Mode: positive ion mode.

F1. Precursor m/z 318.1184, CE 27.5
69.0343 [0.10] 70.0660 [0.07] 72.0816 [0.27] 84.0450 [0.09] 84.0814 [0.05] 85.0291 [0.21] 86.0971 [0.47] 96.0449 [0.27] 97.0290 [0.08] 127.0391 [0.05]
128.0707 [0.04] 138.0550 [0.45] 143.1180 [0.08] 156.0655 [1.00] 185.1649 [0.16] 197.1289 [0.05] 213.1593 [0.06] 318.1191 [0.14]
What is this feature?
Ion formula C13H20NO8+; adduct and structure open. (p = 0.99).
Peaks:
  69.0343 C4H5O+
  70.0660 C4H8N+
  72.0816 C4H10N+
  84.0450 C4H6NO+
  84.0814 C5H10N+
  85.0291 C4H5O2+
  86.0971 C5H12N+
  96.0449 C5H6NO+
  97.0290 C5H5O2+
  127.0391 C6H7O3+
  128.0707 C6H10NO2+
  138.0550 C7H8NO2+
  156.0655 C7H10NO3+
  318.1191 precursor

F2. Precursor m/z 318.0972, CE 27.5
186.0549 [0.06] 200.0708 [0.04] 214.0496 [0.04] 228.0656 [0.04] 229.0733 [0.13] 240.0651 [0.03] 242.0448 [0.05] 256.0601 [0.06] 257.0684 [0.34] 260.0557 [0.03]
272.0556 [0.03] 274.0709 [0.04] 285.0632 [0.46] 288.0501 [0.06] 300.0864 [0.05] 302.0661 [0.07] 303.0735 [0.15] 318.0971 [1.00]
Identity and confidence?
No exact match. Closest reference: 2-hydroxy-1,3-dimethoxy-10-methylacridin-9-one, COc1cc2c(c(OC)c1O)c(=O)c1ccccc1n2C ([M+H]+ 286.1074), shifted by +31.9898 (+O2). Likely C16H15NO6, observed as [M+H]+. Most simply two more oxygens, position undetermined. The formula is firmer than the structure.
Peaks:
  186.0549 C11H8NO2+
  200.0708 C12H10NO2+
  214.0496 C12H8NO3+
  228.0656 C13H10NO3+ loss of C3H6O3
  229.0733 C13H11NO3+•
  242.0448 C13H8NO4+ loss of C3H8O2
  256.0601 C14H10NO4+ loss of C2H6O2
  257.0684 C14H11NO4+•
  260.0557 C13H10NO5+ loss of C3H6O
  274.0709 C14H12NO5+ loss of C2H4O
  285.0632 C15H11NO5+•
  288.0501 C14H10NO6+ loss of C2H6
  302.0661 C15H12NO6+ loss of CH4
  303.0735 C15H13NO6+•
  318.0971 precursor

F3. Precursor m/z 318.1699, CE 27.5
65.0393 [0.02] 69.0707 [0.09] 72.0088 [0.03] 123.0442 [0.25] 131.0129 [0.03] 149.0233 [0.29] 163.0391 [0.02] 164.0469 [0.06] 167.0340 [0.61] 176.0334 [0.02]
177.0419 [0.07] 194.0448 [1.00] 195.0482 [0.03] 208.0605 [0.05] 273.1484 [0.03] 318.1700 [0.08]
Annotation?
Ion formula C18H24NO4+; adduct and structure open. (p = 1.00).
Peaks:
  69.0707 C5H9+
  123.0442 C7H7O2+
  149.0233 C8H5O3+
  167.0340 C8H7O4+
  194.0448 C9H8NO4+
  208.0605 C10H10NO4+
  318.1700 precursor

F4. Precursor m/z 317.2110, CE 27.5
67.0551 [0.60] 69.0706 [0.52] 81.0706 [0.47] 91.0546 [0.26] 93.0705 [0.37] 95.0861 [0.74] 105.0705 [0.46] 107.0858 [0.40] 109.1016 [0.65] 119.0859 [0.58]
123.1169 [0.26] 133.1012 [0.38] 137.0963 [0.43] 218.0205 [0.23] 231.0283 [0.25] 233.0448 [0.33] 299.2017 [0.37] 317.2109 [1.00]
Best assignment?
Ion formula C20H29O3+; adduct and structure open. (p = 1.00).
Candidates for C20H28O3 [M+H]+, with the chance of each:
  hydroxyretinoate, CC(C=CC1=C(C)C(O)CCC1(C)C)=CC=CC(C)=CC(=O)O (0.14)
  none of these (0.86)
Peaks:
  67.0551 C5H7+
  69.0706 C5H9+
  81.0706 C6H9+
  91.0546 C7H7+
  93.0705 C7H9+
  95.0861 C7H11+
  105.0705 C8H9+
  107.0858 C8H11+
  109.1016 C8H13+
  119.0859 C9H11+
  123.1169 C9H15+
  133.1012 C10H13+
  137.0963 C9H13O+
  299.2017 C20H27O2+ loss of H2O
  317.2109 precursor

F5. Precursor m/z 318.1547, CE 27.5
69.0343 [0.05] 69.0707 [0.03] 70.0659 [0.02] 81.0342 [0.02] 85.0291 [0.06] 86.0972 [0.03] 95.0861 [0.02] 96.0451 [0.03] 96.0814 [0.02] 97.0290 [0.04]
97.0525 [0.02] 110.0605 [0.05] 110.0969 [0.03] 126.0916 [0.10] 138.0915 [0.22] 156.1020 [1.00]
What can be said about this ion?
Ion C14H24NO7+, likely [M+H]+ of C14H23NO7; structure open. (p = 0.98).
Peaks:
  69.0343 C4H5O+
  85.0291 C4H5O2+
  110.0605 C6H8NO+
  126.0916 C7H12NO+
  138.0915 C8H12NO+
  156.1020 C8H14NO2+

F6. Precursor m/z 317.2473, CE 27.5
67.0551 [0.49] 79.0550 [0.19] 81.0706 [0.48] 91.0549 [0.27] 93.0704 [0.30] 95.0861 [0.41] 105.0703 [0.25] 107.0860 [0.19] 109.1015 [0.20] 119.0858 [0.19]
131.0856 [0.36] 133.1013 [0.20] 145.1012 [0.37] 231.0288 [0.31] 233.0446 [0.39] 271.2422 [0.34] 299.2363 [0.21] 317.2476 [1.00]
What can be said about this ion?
Ion formula C21H33O2+; adduct and structure open. (p = 1.00).
Peaks:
  67.0551 C5H7+
  79.0550 C6H7+
  81.0706 C6H9+
  91.0549 C7H7+
  93.0704 C7H9+
  95.0861 C7H11+
  105.0703 C8H9+
  107.0860 C8H11+
  109.1015 C8H13+
  119.0858 C9H11+
  131.0856 C10H11+
  133.1013 C10H13+
  145.1012 C11H13+
  271.2422 C20H31+ loss of CH2O2
  317.2476 precursor

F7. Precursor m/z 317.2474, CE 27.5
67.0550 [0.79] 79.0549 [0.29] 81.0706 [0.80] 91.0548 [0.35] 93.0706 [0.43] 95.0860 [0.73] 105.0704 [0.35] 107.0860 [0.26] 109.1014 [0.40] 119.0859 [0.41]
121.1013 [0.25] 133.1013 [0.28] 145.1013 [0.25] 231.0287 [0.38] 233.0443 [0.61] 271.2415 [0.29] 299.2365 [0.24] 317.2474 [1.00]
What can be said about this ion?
Ion formula C21H33O2+; adduct and structure open. (p = 1.00).
Peaks:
  67.0550 C5H7+
  79.0549 C6H7+
  81.0706 C6H9+
  91.0548 C7H7+
  93.0706 C7H9+
  95.0860 C7H11+
  105.0704 C8H9+
  107.0860 C8H11+
  109.1014 C8H13+
  119.0859 C9H11+
  121.1013 C9H13+
  133.1013 C10H13+
  145.1013 C11H13+
  271.2415 C20H31+ loss of CH2O2
  299.2365 C21H31O+ loss of H2O
  317.2474 precursor

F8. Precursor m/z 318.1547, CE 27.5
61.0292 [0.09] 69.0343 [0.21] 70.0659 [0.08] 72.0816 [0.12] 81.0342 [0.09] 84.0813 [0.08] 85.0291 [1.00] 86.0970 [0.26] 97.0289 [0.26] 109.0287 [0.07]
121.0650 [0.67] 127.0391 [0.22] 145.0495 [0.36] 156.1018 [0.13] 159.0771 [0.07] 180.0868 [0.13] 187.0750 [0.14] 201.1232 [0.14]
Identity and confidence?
Ion formula C14H24NO7+; adduct and structure open. (p = 1.00).
Peaks:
  61.0292 C2H5O2+
  69.0343 C4H5O+
  81.0342 C5H5O+
  85.0291 C4H5O2+
  97.0289 C5H5O2+
  109.0287 C6H5O2+
  121.0650 C8H9O+
  127.0391 C6H7O3+
  145.0495 C6H9O4+
  156.1018 C8H14NO2+
  180.0868 C6H14NO5+
  187.0750 C12H11O2+

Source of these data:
Source given for the study: Citrus trifoliata
MS platform: Q Exactive
Project: Reference metabolome of Citrus trifoliata, several tissues, redundant spectra removed
